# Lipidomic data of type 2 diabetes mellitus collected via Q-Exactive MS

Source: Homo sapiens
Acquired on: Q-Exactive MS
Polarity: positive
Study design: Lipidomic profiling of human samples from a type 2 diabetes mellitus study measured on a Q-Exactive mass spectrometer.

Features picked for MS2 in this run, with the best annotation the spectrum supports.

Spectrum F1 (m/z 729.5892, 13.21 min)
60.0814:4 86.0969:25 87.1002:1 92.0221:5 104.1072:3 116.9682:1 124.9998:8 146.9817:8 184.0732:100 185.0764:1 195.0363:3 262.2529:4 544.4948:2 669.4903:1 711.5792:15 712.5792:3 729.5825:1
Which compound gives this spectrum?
C41H82N2O6P+; most likely C41H81N2O6P as [M+H]+. No structure assigned.
Peak formulas, by exact mass: 60.0814 = C3H10N+; 86.0969 = C5H12N+; 124.9998 = C2H6O4P+; 184.0732 = C5H15NO4P+; 262.2529 = C18H32N+

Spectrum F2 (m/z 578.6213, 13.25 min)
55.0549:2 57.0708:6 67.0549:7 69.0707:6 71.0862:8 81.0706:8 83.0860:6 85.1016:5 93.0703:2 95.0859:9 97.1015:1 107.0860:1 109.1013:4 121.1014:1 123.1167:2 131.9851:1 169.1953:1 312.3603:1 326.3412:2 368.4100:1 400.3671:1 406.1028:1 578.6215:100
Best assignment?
Ion formula C39H80NO+; adduct and structure open.
Peak formulas, by exact mass: 55.0549 = C4H7+; 57.0708 = C4H9+; 67.0549 = C5H7+; 69.0707 = C5H9+; 71.0862 = C5H11+; 81.0706 = C6H9+; 83.0860 = C6H11+; 85.1016 = C6H13+; 93.0703 = C7H9+; 95.0859 = C7H11+; 97.1015 = C7H13+; 107.0860 = C8H11+; 109.1013 = C8H13+; 121.1014 = C9H13+; 123.1167 = C9H15+; 169.1953 = C12H25+; 578.6215 = C39H80NO+ precursor

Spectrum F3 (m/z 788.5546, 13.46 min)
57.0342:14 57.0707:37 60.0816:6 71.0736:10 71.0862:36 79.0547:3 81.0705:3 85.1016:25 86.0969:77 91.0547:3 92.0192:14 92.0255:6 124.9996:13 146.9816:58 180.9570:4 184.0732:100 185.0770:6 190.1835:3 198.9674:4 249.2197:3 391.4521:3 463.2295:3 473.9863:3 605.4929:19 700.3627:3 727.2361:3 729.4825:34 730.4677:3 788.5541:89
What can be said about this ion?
Ion formula C44H80NNaO7P+; adduct and structure open. Class: Glycerophospholipids.
Peak formulas, by exact mass: 57.0342 = C3H5O+; 57.0707 = C4H9+; 60.0816 = C3H10N+; 71.0862 = C5H11+; 85.1016 = C6H13+; 86.0969 = C5H12N+; 146.9816 = C2H5NaO4P+; 729.4825 = C41H71NaO7P+ (C3H9N lost); 788.5541 = C44H80NNaO7P+ precursor

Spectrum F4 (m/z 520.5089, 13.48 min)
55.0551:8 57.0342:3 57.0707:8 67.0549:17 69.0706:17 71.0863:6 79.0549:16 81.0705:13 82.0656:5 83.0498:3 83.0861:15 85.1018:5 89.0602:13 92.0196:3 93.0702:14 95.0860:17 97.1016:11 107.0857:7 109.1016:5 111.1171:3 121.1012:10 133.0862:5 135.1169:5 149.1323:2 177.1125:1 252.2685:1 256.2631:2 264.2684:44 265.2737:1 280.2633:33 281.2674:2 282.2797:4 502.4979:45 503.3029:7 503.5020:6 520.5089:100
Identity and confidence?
Ion formula C34H66NO2+; adduct and structure open.
Peak formulas, by exact mass: 55.0551 = C4H7+; 57.0342 = C3H5O+; 57.0707 = C4H9+; 67.0549 = C5H7+; 69.0706 = C5H9+; 71.0863 = C5H11+; 79.0549 = C6H7+; 81.0705 = C6H9+; 82.0656 = C5H8N+; 83.0498 = C5H7O+; 83.0861 = C6H11+; 85.1018 = C6H13+; 93.0702 = C7H9+; 95.0860 = C7H11+; 97.1016 = C7H13+; 107.0857 = C8H11+; 109.1016 = C8H13+; 111.1171 = C8H15+; 121.1012 = C9H13+; 135.1169 = C10H15+; 264.2684 = C18H34N+; 280.2633 = C18H34NO+; 282.2797 = C18H36NO+; 502.4979 = C34H64NO+ (H2O lost); 520.5089 = C34H66NO2+ precursor

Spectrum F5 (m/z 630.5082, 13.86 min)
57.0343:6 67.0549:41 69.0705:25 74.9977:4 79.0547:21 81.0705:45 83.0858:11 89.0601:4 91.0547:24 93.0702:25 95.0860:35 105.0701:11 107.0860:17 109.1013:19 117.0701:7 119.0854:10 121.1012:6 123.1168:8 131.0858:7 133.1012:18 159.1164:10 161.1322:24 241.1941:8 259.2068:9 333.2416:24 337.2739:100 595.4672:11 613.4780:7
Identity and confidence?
C39H68NO5+; most likely C39H64O5 as [M+NH4]+. No structure assigned.
Peak formulas, by exact mass: 57.0343 = C3H5O+; 67.0549 = C5H7+; 69.0705 = C5H9+; 79.0547 = C6H7+; 81.0705 = C6H9+; 83.0858 = C6H11+; 91.0547 = C7H7+; 93.0702 = C7H9+; 95.0860 = C7H11+; 105.0701 = C8H9+; 107.0860 = C8H11+; 109.1013 = C8H13+; 117.0701 = C9H9+; 119.0854 = C9H11+; 121.1012 = C9H13+; 123.1168 = C9H15+; 131.0858 = C10H11+; 133.1012 = C10H13+; 159.1164 = C12H15+; 161.1322 = C12H17+; 259.2068 = C18H27O+; 337.2739 = C21H37O3+

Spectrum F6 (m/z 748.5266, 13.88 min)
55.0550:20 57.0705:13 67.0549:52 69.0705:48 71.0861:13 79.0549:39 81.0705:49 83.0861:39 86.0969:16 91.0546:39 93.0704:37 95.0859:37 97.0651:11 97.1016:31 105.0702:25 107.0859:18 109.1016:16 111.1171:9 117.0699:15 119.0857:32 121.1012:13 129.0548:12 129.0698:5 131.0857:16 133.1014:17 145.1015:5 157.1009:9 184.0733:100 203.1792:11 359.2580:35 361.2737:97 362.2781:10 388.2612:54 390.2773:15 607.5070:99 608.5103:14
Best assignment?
Ion formula C43H75NO7P+; adduct and structure open. Class: Glycerophospholipids.
Peak formulas, by exact mass: 55.0550 = C4H7+; 57.0705 = C4H9+; 67.0549 = C5H7+; 69.0705 = C5H9+; 71.0861 = C5H11+; 79.0549 = C6H7+; 81.0705 = C6H9+; 83.0861 = C6H11+; 86.0969 = C5H12N+; 91.0546 = C7H7+; 93.0704 = C7H9+; 95.0859 = C7H11+; 97.0651 = C6H9O+; 97.1016 = C7H13+; 105.0702 = C8H9+; 107.0859 = C8H11+; 109.1016 = C8H13+; 111.1171 = C8H15+; 117.0699 = C9H9+; 119.0857 = C9H11+; 121.1012 = C9H13+; 129.0548 = C6H9O3+; 129.0698 = C10H9+; 131.0857 = C10H11+; 133.1014 = C10H13+; 145.1015 = C11H13+; 157.1009 = C12H13+; 184.0733 = C5H15NO4P+; 203.1792 = C15H23+; 359.2580 = C23H35O3+; 361.2737 = C23H37O3+; 388.2612 = C20H39NO4P+; 390.2773 = C20H41NO4P+

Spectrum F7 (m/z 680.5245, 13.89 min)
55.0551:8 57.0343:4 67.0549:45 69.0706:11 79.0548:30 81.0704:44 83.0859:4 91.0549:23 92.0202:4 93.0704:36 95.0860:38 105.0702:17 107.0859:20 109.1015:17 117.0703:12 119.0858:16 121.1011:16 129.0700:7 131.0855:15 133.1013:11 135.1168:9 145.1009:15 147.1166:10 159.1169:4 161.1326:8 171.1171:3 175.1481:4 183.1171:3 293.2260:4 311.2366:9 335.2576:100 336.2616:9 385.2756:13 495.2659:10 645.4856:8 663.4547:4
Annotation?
Fragments are those of a diacylglycerol. Mass fits DG 18:3_22:6, C43H66O5, as [M+NH4]+.
Peak formulas, by exact mass: 55.0551 = C4H7+; 67.0549 = C5H7+; 69.0706 = C5H9+; 79.0548 = C6H7+; 81.0704 = C6H9+; 91.0549 = C7H7+; 93.0704 = C7H9+; 95.0860 = C7H11+; 105.0702 = C8H9+; 107.0859 = C8H11+; 109.1015 = C8H13+; 117.0703 = C9H9+; 119.0858 = C9H11+; 121.1011 = C9H13+; 129.0700 = C10H9+; 131.0855 = C10H11+; 133.1013 = C10H13+; 135.1168 = C10H15+; 145.1009 = C11H13+; 147.1166 = C11H15+; 159.1169 = C12H15+; 161.1326 = C12H17+; 385.2756 = C25H37O3+

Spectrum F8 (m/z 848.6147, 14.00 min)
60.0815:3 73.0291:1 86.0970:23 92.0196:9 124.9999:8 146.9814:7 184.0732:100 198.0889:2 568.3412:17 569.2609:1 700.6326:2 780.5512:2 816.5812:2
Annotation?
C49H87NO8P+; most likely C49H86NO8P as [M+H]+. No structure assigned.
Peak formulas, by exact mass: 86.0970 = C5H12N+; 124.9999 = C2H6O4P+; 184.0732 = C5H15NO4P+; 568.3412 = C30H51NO7P+

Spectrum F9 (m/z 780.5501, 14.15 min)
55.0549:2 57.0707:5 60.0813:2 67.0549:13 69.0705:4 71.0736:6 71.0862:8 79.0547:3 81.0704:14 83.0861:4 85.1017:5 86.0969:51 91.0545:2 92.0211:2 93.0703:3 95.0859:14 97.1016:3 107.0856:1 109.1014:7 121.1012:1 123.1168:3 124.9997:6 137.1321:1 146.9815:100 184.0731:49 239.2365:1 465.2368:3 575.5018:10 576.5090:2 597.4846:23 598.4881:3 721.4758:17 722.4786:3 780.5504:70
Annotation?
Lipid PC 34:2 (C42H80NO8P, [M+Na]+); chains and positions are not fixed. This ion alone may not settle the call.
Peak formulas, by exact mass: 57.0707 = C4H9+; 67.0549 = C5H7+; 69.0705 = C5H9+; 71.0862 = C5H11+; 81.0704 = C6H9+; 83.0861 = C6H11+; 85.1017 = C6H13+; 86.0969 = C5H12N+; 95.0859 = C7H11+; 109.1014 = C8H13+; 146.9815 = C2H5NaO4P+; 575.5018 = C35H68NaO4+; 780.5504 = C42H80NNaO8P+ precursor

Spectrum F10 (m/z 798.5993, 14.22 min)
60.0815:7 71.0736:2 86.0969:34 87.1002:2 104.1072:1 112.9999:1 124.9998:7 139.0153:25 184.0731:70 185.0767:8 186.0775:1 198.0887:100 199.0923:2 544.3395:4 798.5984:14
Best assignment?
Ion formula C45H85NO8P+; adduct and structure open.
Peak formulas, by exact mass: 60.0815 = C3H10N+; 86.0969 = C5H12N+; 124.9998 = C2H6O4P+; 139.0153 = C3H8O4P+; 184.0731 = C5H15NO4P+; 198.0887 = C6H17NO4P+; 798.5984 = C45H85NO8P+ precursor

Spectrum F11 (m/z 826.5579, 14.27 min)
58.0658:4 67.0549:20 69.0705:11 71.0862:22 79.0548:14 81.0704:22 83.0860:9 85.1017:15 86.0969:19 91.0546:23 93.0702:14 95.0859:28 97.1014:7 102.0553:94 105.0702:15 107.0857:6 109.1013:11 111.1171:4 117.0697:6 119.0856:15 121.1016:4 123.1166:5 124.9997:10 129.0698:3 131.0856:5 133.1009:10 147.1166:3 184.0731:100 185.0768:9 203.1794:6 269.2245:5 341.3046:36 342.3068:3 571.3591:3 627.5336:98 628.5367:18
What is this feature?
C45H81NO10P+; most likely C45H80NO10P as [M+H]+. No structure assigned.
Peak formulas, by exact mass: 67.0549 = C5H7+; 69.0705 = C5H9+; 71.0862 = C5H11+; 79.0548 = C6H7+; 81.0704 = C6H9+; 83.0860 = C6H11+; 85.1017 = C6H13+; 86.0969 = C5H12N+; 91.0546 = C7H7+; 93.0702 = C7H9+; 95.0859 = C7H11+; 97.1014 = C7H13+; 102.0553 = C4H8NO2+; 105.0702 = C8H9+; 107.0857 = C8H11+; 109.1013 = C8H13+; 117.0697 = C9H9+; 119.0856 = C9H11+; 121.1016 = C9H13+; 123.1166 = C9H15+; 124.9997 = C2H6O4P+; 131.0856 = C10H11+; 133.1009 = C10H13+; 184.0731 = C5H15NO4P+; 203.1794 = C15H23+
Structure candidates for C45H80NO10P [M+H]+, most likely first: CCCCCC=CCC=CCC=CCC=CCCCC(=O)OC(COC(=O)CCCCCCCCCCCCCCCCC)COP(=O)(O)OCCNCC(=O)O (30%); CCCCCC=CCC=CCC=CCC=CCCCC(=O)OCC(COP(=O)(O)OCCNCC(=O)O)OC(=O)CCCCCCCCCCCCCCCCC (in silico) (3%); other (67%)

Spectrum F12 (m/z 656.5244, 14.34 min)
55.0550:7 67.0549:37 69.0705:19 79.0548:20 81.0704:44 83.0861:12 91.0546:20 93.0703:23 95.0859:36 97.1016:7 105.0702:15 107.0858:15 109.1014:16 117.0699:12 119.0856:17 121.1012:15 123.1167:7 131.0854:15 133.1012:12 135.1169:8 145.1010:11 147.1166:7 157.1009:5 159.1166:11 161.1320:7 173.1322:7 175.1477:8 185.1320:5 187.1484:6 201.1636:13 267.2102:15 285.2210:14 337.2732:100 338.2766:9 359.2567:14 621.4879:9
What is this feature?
[M+NH4]+ of DG 18:2_20:5, C41H66O5 (rule-based lipid annotation). Double-bond positions are not determined.
Peak formulas, by exact mass: 55.0550 = C4H7+; 67.0549 = C5H7+; 69.0705 = C5H9+; 79.0548 = C6H7+; 81.0704 = C6H9+; 83.0861 = C6H11+; 91.0546 = C7H7+; 93.0703 = C7H9+; 95.0859 = C7H11+; 97.1016 = C7H13+; 105.0702 = C8H9+; 107.0858 = C8H11+; 109.1014 = C8H13+; 117.0699 = C9H9+; 119.0856 = C9H11+; 121.1012 = C9H13+; 123.1167 = C9H15+; 131.0854 = C10H11+; 133.1012 = C10H13+; 135.1169 = C10H15+; 145.1010 = C11H13+; 147.1166 = C11H15+; 157.1009 = C12H13+; 159.1166 = C12H15+; 161.1320 = C12H17+; 173.1322 = C13H17+; 175.1477 = C13H19+; 185.1320 = C14H17+; 187.1484 = C14H19+; 201.1636 = C15H21+; 621.4879 = C41H65O4+ (H2O + NH3 lost)

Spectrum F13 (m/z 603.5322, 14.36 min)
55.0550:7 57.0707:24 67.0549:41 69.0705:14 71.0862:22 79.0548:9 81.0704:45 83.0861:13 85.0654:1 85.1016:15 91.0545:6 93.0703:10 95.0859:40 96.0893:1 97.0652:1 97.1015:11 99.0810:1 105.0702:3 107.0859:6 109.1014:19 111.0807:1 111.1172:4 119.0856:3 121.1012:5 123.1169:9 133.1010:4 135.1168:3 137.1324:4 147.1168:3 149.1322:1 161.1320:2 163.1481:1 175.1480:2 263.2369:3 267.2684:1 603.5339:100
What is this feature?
C39H71O4+; most likely C39H72O5 as [M+H-H2O]+. No structure assigned. Class: Glycerolipids.
Peak formulas, by exact mass: 55.0550 = C4H7+; 57.0707 = C4H9+; 67.0549 = C5H7+; 69.0705 = C5H9+; 71.0862 = C5H11+; 79.0548 = C6H7+; 81.0704 = C6H9+; 83.0861 = C6H11+; 85.1016 = C6H13+; 91.0545 = C7H7+; 93.0703 = C7H9+; 95.0859 = C7H11+; 97.1015 = C7H13+; 105.0702 = C8H9+; 107.0859 = C8H11+; 109.1014 = C8H13+; 111.1172 = C8H15+; 119.0856 = C9H11+; 121.1012 = C9H13+; 123.1169 = C9H15+; 133.1010 = C10H13+; 135.1168 = C10H15+; 137.1324 = C10H17+; 147.1168 = C11H15+; 161.1320 = C12H17+; 175.1480 = C13H19+; 263.2369 = C18H31O+; 603.5339 = C39H71O4+ precursor

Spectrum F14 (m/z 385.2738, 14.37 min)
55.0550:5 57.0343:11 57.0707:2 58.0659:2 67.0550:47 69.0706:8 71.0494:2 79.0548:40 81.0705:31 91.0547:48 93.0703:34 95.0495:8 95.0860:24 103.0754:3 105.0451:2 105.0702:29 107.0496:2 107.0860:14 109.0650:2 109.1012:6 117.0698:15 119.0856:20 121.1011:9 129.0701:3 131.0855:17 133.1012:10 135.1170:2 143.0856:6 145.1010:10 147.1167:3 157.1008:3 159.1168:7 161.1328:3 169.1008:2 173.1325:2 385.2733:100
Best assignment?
Ion formula C25H37O3+; adduct and structure open. May be an in-source fragment.
Peak formulas, by exact mass: 55.0550 = C4H7+; 57.0343 = C3H5O+; 57.0707 = C4H9+; 67.0550 = C5H7+; 69.0706 = C5H9+; 79.0548 = C6H7+; 81.0705 = C6H9+; 91.0547 = C7H7+; 93.0703 = C7H9+; 95.0495 = C6H7O+; 95.0860 = C7H11+; 103.0754 = C5H11O2+; 105.0702 = C8H9+; 107.0860 = C8H11+; 109.1012 = C8H13+; 117.0698 = C9H9+; 119.0856 = C9H11+; 121.1011 = C9H13+; 129.0701 = C10H9+; 131.0855 = C10H11+; 133.1012 = C10H13+; 135.1170 = C10H15+; 143.0856 = C11H11+; 145.1010 = C11H13+; 147.1167 = C11H15+; 157.1008 = C12H13+; 159.1168 = C12H15+; 161.1328 = C12H17+; 385.2733 = C25H37O3+ precursor

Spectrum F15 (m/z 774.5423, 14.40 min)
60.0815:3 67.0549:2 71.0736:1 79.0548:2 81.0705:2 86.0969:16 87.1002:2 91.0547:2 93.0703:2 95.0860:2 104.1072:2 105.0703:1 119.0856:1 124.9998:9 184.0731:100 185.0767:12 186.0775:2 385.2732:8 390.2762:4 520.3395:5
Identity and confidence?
Ion formula C45H77NO7P+; adduct and structure open.
Peak formulas, by exact mass: 86.0969 = C5H12N+; 124.9998 = C2H6O4P+; 184.0731 = C5H15NO4P+; 385.2732 = C18H42O6P+; 520.3395 = C26H51NO7P+

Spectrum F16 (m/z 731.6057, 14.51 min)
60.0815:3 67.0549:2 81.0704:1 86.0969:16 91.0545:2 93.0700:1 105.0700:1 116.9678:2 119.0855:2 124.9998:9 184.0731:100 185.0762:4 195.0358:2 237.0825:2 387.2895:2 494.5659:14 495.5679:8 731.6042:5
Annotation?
SM 36:1;O2, C41H83N2O6P, [M+H]+; sphingomyelin by its class-specific fragments.
Peak formulas, by exact mass: 86.0969 = C5H12N+; 124.9998 = C2H6O4P+; 184.0731 = C5H15NO4P+; 494.5659 = C34H72N+; 731.6042 = C41H84N2O6P+ precursor

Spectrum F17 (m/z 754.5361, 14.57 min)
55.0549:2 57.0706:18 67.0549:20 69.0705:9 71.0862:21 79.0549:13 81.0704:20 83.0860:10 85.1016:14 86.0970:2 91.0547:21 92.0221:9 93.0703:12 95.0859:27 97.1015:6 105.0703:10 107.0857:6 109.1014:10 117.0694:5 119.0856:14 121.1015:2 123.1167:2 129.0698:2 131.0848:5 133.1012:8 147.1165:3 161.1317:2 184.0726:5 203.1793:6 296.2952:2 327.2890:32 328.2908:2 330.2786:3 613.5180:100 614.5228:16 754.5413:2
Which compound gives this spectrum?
Fragments are those of a phosphatidylethanolamine. Mass fits PE 37:4, C42H76NO8P, as [M+H]+.
Peak formulas, by exact mass: 57.0706 = C4H9+; 67.0549 = C5H7+; 69.0705 = C5H9+; 71.0862 = C5H11+; 79.0549 = C6H7+; 81.0704 = C6H9+; 83.0860 = C6H11+; 85.1016 = C6H13+; 91.0547 = C7H7+; 93.0703 = C7H9+; 95.0859 = C7H11+; 97.1015 = C7H13+; 105.0703 = C8H9+; 107.0857 = C8H11+; 109.1014 = C8H13+; 117.0694 = C9H9+; 119.0856 = C9H11+; 133.1012 = C10H13+; 203.1793 = C15H23+; 754.5413 = C42H77NO8P+ precursor

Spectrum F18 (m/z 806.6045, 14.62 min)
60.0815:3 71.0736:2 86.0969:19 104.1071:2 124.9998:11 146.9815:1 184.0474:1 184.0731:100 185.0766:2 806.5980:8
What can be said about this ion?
Ion formula C47H85NO7P+; adduct and structure open.
Peak formulas, by exact mass: 86.0969 = C5H12N+; 124.9998 = C2H6O4P+; 184.0731 = C5H15NO4P+
